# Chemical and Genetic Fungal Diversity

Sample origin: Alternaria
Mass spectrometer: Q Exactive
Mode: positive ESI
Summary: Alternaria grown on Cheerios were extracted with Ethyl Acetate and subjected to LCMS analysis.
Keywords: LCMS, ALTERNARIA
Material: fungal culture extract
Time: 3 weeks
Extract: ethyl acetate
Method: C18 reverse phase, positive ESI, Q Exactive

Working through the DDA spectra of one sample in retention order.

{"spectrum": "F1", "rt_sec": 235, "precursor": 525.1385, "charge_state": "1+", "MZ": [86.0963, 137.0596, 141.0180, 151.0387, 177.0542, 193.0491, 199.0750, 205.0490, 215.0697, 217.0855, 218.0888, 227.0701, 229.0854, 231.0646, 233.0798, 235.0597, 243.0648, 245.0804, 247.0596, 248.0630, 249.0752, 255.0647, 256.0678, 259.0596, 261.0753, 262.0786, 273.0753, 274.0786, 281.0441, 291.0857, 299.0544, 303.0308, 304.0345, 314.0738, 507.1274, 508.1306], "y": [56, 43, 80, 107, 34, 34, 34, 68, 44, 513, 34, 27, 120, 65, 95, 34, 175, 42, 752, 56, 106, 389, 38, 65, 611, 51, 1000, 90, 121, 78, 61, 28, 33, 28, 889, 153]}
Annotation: Composition C27H25O11+; not identified further. Estimated probability 0.95.

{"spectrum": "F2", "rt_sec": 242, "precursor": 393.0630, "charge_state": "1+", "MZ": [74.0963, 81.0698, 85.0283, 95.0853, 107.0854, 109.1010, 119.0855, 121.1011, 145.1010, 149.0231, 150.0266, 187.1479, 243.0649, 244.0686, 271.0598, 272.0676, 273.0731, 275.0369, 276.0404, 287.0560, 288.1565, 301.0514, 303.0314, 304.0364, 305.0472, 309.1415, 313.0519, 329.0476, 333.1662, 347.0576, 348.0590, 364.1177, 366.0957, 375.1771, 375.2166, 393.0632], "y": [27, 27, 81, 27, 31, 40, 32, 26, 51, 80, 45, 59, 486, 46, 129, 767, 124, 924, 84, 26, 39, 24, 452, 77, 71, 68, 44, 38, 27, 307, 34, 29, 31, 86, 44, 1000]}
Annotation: Likely formula C18H16O8S ([M+H]+, ion C18H17O8S+). Estimated probability 0.96.

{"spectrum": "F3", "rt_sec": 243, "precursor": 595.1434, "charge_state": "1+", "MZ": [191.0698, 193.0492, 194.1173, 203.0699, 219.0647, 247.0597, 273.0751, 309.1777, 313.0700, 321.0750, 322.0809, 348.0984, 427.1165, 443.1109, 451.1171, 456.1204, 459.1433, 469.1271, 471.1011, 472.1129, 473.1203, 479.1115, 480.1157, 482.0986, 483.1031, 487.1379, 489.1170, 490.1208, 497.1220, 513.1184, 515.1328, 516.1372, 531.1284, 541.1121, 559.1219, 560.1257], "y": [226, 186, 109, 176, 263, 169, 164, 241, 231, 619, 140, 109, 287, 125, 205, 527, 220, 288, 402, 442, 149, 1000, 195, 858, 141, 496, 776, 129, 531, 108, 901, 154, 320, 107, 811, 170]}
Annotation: Likely formula C30H26O13 ([M+H]+, ion C30H27O13+). Estimated probability 0.98.

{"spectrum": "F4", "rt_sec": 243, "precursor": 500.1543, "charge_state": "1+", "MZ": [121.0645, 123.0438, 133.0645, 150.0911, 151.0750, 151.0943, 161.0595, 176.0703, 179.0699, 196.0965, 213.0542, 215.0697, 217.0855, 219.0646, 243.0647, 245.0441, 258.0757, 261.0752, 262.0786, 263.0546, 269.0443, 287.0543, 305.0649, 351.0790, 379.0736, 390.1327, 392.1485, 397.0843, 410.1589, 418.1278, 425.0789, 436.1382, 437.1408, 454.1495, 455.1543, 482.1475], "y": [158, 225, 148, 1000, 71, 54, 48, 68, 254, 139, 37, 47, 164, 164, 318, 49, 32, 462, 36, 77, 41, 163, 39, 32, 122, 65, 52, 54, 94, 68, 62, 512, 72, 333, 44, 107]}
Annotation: Composition C25H26NO10+; not identified further. Class: Carboxylic acids and derivatives. Estimated probability 1.00.

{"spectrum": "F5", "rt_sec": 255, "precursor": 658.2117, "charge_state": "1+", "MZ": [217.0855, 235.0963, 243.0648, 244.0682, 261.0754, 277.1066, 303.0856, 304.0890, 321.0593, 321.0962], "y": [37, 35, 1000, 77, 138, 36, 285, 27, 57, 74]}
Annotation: Composition C32H36NO14+; not identified further. This ion alone may not settle the call. Estimated probability 0.96.
